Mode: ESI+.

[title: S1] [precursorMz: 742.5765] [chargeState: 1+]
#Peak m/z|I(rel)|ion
602.4932|13|C34H69NO5P+
601.5714|40|
502.3590|10|
184.8714|5|
184.0741|100|C5H15NO4P+
ID: [M+H]+ of PC O-34:3, C42H80NO7P (rule-based lipid annotation). Elutes at 1181 s.

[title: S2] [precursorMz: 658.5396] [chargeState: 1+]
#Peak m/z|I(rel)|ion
361.2733|13|C23H37O3+
337.2737|100|C21H37O3+
287.2363|10|C20H31O+
269.2261|10|C20H29+
203.1793|14|C15H23+
175.1476|6|C13H19+
161.1326|5|C12H17+
147.1169|6|C11H15+
135.1166|5|C10H15+
133.1013|7|C10H13+
121.1009|8|C9H13+
119.0854|7|C9H11+
109.1009|6|C8H13+
107.0853|5|C8H11+
105.0697|6|C8H9+
95.0852|10|C7H11+
93.0696|5|C7H9+
91.0538|4|C7H7+
ID: Tentative composition C41H72NO5+. Elutes at 1255 s.

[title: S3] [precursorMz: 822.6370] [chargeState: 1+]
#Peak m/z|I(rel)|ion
764.5437|5|
763.5931|80|
762.8229|9|
639.5676|15|
184.0734|100|C5H15NO4P+
ID: Level 3: PC O-40:5 | C48H88NO7P | [M+H]+. Elutes at 1291 s.

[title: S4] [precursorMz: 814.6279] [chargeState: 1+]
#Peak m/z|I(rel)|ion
796.7116|5|
795.7692|13|
754.6016|14|
186.0297|7|
185.0314|16|C7H7NO5+•
184.0747|100|C12H10NO+
ID: Level 3: PC 38:2 | C46H88NO8P | [M+H]+. Elutes at 1316 s.

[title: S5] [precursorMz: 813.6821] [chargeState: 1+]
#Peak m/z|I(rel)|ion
796.6948|16|
795.7048|16|
185.0173|7|
184.0738|100|C5H15NO4P+
ID: Lipid SM 42:2;O2 (C47H93N2O6P, [M+H]+); chains and positions are not fixed. (p = 0.90). Elutes at 1376 s.

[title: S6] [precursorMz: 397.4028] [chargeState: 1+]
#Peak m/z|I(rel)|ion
397.4037|100|C26H53O2+ (precursor)
215.2004|23|C13H27O2+
201.1850|24|C12H25O2+
163.1480|30|C12H19+
153.1273|31|C10H17O+
149.1323|42|C11H17+
139.1116|45|C9H15O+
135.1168|55|C10H15+
125.0960|39|C8H13O+
121.1010|41|C9H13+
117.0908|45|C6H13O2+
111.1166|25|C8H15+
109.1010|33|C8H13+
107.0854|25|C8H11+
103.0751|86|C5H11O2+
97.1008|53|C7H13+
97.0645|23|C6H9O+
95.0852|45|C7H11+
ID: Tentative composition C26H53O2+. Class: Fatty Acyls. (p = 0.85). Elutes at 1377 s.

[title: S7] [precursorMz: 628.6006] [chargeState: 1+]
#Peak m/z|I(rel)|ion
628.6006|4|C42H78NO2+ (precursor)
610.5917|4|
282.2792|12|C18H36NO+
280.2635|22|C18H34NO+
265.2717|7|
264.2683|51|C18H34N+
263.2564|13|
262.2531|100|C18H32N+
252.2688|7|C17H34N+
250.2533|14|C17H32N+
ID: [M+H-H2O]+ of Cer 42:3;O2, C42H79NO3 (rule-based lipid annotation). Elutes at 1407 s.

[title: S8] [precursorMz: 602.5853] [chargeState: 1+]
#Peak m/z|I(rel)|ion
280.2635|22|C18H34NO+
264.2685|5|C18H34N+
263.2566|8|
262.2531|100|C18H32N+
250.2534|13|C17H32N+
ID: Composition C40H76NO2+; not identified further. Class: Fatty Acyls. (p = 1.00). Elutes at 1410 s.

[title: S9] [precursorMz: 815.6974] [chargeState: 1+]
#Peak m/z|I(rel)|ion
798.5760|12|
797.5796|14|
691.6000|11|C40H84O6P+
184.0732|100|C5H15NO4P+
146.9818|11|
124.9997|5|C2H6O4P+
ID: Lipid SM 42:1;O2 (C47H95N2O6P, [M+H]+); chains and positions are not fixed. (p = 0.97). Elutes at 1429 s.

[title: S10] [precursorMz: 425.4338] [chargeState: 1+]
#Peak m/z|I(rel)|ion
425.4356|100|C28H57O2+ (precursor)
243.2319|15|C15H31O2+
229.2163|17|C14H29O2+
215.2008|16|C13H27O2+
201.1851|15|C12H25O2+
167.1431|15|C11H19O+
163.1482|19|C12H19+
153.1274|19|C10H17O+
149.1325|27|C11H17+
139.1118|28|C9H15O+
135.1169|29|C10H15+
125.0961|22|C8H13O+
121.1012|23|C9H13+
117.0909|22|C6H13O2+
109.1011|19|C8H13+
103.0752|49|C5H11O2+
97.1009|31|C7H13+
95.0853|24|C7H11+
ID: Composition C28H57O2+; not identified further. (p = 0.98). Elutes at 1443 s.

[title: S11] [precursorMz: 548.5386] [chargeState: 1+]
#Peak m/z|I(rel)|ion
284.2949|100|C18H38NO+
282.2796|29|C18H36NO+
265.2527|11|C18H33O+
264.2689|4|
247.2423|10|C18H31+
ID: Composition C36H70NO2+; not identified further. Class: Fatty Acyls. (p = 1.00). Elutes at 1471 s.

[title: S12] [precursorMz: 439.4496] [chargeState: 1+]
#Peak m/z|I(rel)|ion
439.4508|100|C29H59O2+ (precursor)
243.2320|16|C15H31O2+
229.2161|16|C14H29O2+
215.2005|16|C13H27O2+
201.1851|16|C12H25O2+
167.1430|16|C11H19O+
163.1481|22|C12H19+
153.1273|23|C10H17O+
149.1324|31|C11H17+
139.1117|27|C9H15O+
135.1169|33|C10H15+
125.0961|25|C8H13O+
121.1011|24|C9H13+
117.0909|23|C6H13O2+
109.1010|21|C8H13+
103.0751|49|C5H11O2+
97.1009|30|C7H13+
95.0852|28|C7H11+
ID: C29H59O2+; most likely C29H58O2 as [M+H]+. No structure assigned. Class: Fatty Acyls. (p = 0.95). Elutes at 1474 s.
Chance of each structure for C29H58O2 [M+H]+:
Methyl octacosanoate, CCCCCCCCCCCCCCCCCCCCCCCCCCCC(=O)OC 24%
ethyl heptacosanoate, CCCCCCCCCCCCCCCCCCCCCCCCCCC(=O)OCC 4%
pentyl tetracosanoate, CCCCCCCCCCCCCCCCCCCCCCCC(=O)OCCCCC 4%
something else 68%

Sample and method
Organism or sample type: Homo sapiens
Preparation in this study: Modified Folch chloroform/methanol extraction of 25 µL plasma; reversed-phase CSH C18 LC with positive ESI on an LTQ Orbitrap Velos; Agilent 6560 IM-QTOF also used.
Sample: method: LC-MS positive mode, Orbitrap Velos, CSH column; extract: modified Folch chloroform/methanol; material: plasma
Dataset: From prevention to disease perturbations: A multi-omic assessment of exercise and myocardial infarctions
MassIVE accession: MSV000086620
